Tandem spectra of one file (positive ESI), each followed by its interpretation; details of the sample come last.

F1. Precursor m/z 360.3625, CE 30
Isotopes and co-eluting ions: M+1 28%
strong (>30%): 91.0548 [C7H7+] 360.3620 [C25H46N+ precursor]
medium (5-30%): 58.0660 [C3H8N+] 268.2993
weak (<5%): 92.1005 92.1054 322.1342
Result: Cetalkonium, CCCCCCCCCCCCCCCC[N+](C)(C)Cc1ccccc1 or a close isomer (C25H46N, [M]+). Class: Benzene and substituted derivatives. tR 1.8 min.
Chance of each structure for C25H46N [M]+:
  97% Cetalkonium, CCCCCCCCCCCCCCCC[N+](C)(C)Cc1ccccc1
  3% something else

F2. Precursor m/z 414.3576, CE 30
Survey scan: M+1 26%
strong (>30%): 85.0290 [C4H5O2+] 414.3582 [C24H48NO4+ precursor]
medium (5-30%): 60.0815 [C3H10N+] 91.1193 315.7274 355.2837 411.1073
weak (<5%): 97.8951 103.0604
Result: [M+H]+ of CAR 17:0, C24H47NO4 (rule-based lipid annotation). tR 1.7 min.

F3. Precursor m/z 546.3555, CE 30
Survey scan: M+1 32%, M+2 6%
strong (>30%): 104.1074 [C5H14NO+] 184.0732 [C5H15NO4P+]
medium (5-30%): 86.0970 [C5H12N+] 92.1041 125.0003 [C2H6O4P+] 528.3486 [C28H51NO6P+ loss of H2O] 546.3546 [C28H53NO7P+ precursor]
weak (<5%): 60.0818 [C3H10N+] 274.8193 491.3939
Result: [M+H]+ of LPC 20:3, C28H52NO7P (rule-based lipid annotation). tR 1.7 min.

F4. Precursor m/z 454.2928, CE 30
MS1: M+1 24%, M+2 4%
strong (>30%): 313.2734
medium (5-30%): 57.0706 [C4H9+] 59.9499 71.0862 [C5H11+] 85.1016 [C6H13+] 92.1044 93.9070 109.1014 [C8H13+] 344.0203 359.0812
Result: Lipid: LPE 16:0 (C21H44NO7P, [M+H]+). tR 1.7 min.

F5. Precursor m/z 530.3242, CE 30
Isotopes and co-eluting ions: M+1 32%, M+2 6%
strong (>30%): 389.3044
medium (5-30%): 67.0550 [C5H7+] 79.0549 [C6H7+] 81.0706 [C6H9+] 91.0545 [C7H7+] 93.0703 [C7H9+] 95.0860 [C7H11+] 105.0704 [C8H9+] 107.0859 [C8H11+] 121.1013 [C9H13+]
Result: LPE 22:4, C27H48NO7P, [M+H]+; lysophosphatidylethanolamine by its class-specific fragments. tR 1.8 min.

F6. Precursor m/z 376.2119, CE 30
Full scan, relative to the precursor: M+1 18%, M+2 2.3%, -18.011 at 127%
strong (>30%): 135.0804 [C9H11O+] 191.1065 [C12H15O2+] 209.1169
medium (5-30%): 92.1004 92.1054 161.0963 [C11H13O+] 173.0962 [C12H13O+] 267.9608 293.3051 376.2087
Result: The ion is C21H30NO5+. This ion alone may not settle the call. tR 1.9 min.

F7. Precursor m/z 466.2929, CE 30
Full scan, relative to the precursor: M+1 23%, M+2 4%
strong (>30%): 325.2733
medium (5-30%): 62.0609 [C2H8NO+] 92.1029 97.1018 [C7H13+] 104.1075 135.0802 [C9H11O+] 191.1068 [C12H15O2+] 209.1178 [C12H17O3+] 294.2793 [C19H36NO+]
weak (<5%): 184.0725
Result: Level 3: LPE 17:1 | C22H44NO7P | [M+H]+. tR 1.7 min.

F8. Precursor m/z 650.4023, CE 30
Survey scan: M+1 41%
strong (>30%): 184.0733 [C5H15NO4P+]
medium (5-30%): 86.0974 [C5H12N+] 92.1037
weak (<5%): 59.9495 75.0079 [C2H3O3+] 199.1705 [C12H23O2+] 307.2878
Result: The ion is C32H61NO10P+. Class: Glycerophospholipids. tR 1.7 min.

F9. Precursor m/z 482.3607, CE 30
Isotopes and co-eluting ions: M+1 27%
strong (>30%): 104.1074 [C5H14NO+]
medium (5-30%): 86.0971 [C5H12N+] 89.0603 124.9999 [C2H6O4P+] 184.0731 [C5H15NO4P+] 482.3577 [C24H53NO6P+ precursor]
weak (<5%): 133.0858
Result: LPC O-16:0, C24H52NO6P, [M+H]+ (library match). (ether lysophosphatidylcholine). tR 1.8 min.

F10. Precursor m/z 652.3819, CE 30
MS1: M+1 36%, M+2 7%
strong (>30%): 81.0704 [C6H9+] 467.3740 [C28H51O5+]
medium (5-30%): 71.0862 [C5H11+] 92.1043 99.0807 [C6H11O+] 109.0646 [C7H9O+] 184.0728 [C9H12O4+•] 201.1121 [C10H17O4+] 267.2684 [C18H35O+] 341.3041
Result: The ion is C31H59NO11P+. Class: Glycerophospholipids. tR 1.8 min.

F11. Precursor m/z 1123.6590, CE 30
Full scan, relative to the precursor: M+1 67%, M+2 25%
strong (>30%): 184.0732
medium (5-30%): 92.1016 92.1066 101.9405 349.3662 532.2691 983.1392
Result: No confident match or formula. tR 1.9 min.

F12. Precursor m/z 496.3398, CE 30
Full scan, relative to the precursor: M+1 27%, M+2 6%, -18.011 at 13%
strong (>30%): 184.0732 [C5H15NO4P+]
medium (5-30%): 86.0972 [C5H12N+]
Result: Lipid: LPC 16:0 (C24H50NO7P, [M+H]+). The spectrum gives chain length, not branching or attachment site. tR 1.6 min.

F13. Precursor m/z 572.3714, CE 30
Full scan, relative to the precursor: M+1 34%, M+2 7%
strong (>30%): 104.1073 [C5H14NO+] 184.0734 [C5H15NO4P+]
medium (5-30%): 72.9951 77.0597 [C3H9O2+] 83.0941
Result: Fragments are those of a lysophosphatidylcholine. Mass fits LPC 22:4, C30H54NO7P, as [M+H]+. tR 1.8 min.

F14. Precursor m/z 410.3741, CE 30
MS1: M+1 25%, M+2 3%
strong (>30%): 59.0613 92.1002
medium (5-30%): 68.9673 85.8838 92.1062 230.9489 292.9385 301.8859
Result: No annotation. tR 1.9 min.

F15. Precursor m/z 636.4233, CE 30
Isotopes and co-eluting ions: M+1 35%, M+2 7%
strong (>30%): 184.0733 [C5H15NO4P+]
medium (5-30%): 86.0970 [C5H12N+]
weak (<5%): 92.1009
Result: The ion is C32H63NO9P+. Class: Glycerophospholipids. tR 1.8 min.

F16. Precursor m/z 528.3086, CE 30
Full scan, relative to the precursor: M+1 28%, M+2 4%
strong (>30%): 92.1006 92.1062 387.2895 [C25H39O3+]
medium (5-30%): 72.8818 79.0546 [C6H7+] 81.0706 [C6H9+] 93.0706 [C7H9+] 109.1351 145.1004 492.6759
Result: Level 3: LPE 22:5 | C27H46NO7P | [M+H]+. tR 1.6 min.

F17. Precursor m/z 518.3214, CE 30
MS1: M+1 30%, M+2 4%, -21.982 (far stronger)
strong (>30%): 104.1074 [C5H14NO+] 459.2480
medium (5-30%): 86.0970 [C5H12N+] 146.9816 [C2H5NaO4P+] 313.2733 518.3212 [C24H50NNaO7P+ precursor]
weak (<5%): 51.0275 92.1011 92.1064 459.3124
Result: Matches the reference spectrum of LPC 16:0: C24H50NO7P, ion [M+Na]+. The spectrum gives chain length, not branching or attachment site. tR 1.7 min.

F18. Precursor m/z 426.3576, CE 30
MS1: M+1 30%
strong (>30%): 85.0290 [C4H5O2+] 426.3574 [C25H48NO4+ precursor]
medium (5-30%): 60.0817 [C3H10N+]
weak (<5%): 144.1016 367.2839
Result: [M+H]+ of CAR 18:1, C25H47NO4 (rule-based lipid annotation). tR 1.7 min.

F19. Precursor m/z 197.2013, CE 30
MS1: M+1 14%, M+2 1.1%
strong (>30%): 197.2011 [C12H25N2+ precursor]
medium (5-30%): 71.0863 [C5H11+] 98.0967 [C6H12N+ loss of C6H13N] 100.1126 [C6H14N+ loss of C6H11N] 127.1230 [C7H15N2+ loss of C5H10]
weak (<5%): 81.0704 [C6H9+] 83.0862 [C6H11+] 92.1048 125.9849 128.0005
Result: The ion is C12H25N2+. tR 1.8 min.

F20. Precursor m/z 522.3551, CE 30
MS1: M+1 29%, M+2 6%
strong (>30%): 184.0732 [C5H15NO4P+]
medium (5-30%): 86.0970 [C5H12N+]
Result: The ion is C26H53NO7P+. Class: Glycerophospholipids. tR 1.7 min.

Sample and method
Organism: Homo sapiens
MS platform: Thermo Q Exactive Orbitrap
Study design: Human CD34+ derived erythroid cells were CRISPR edited to delete GLUT1 (SLC2A1) or given a non-targeting guide, then differentiated into reticulocytes. Metabolomics and lipidomics were run to find metabolic changes from GLUT1 absence.
Material: cultured CD34+-derived reticulocytes
Extract: MeOH:MeCN:H2O (5:3:2)
Method: lipidomics, positive mode
Study: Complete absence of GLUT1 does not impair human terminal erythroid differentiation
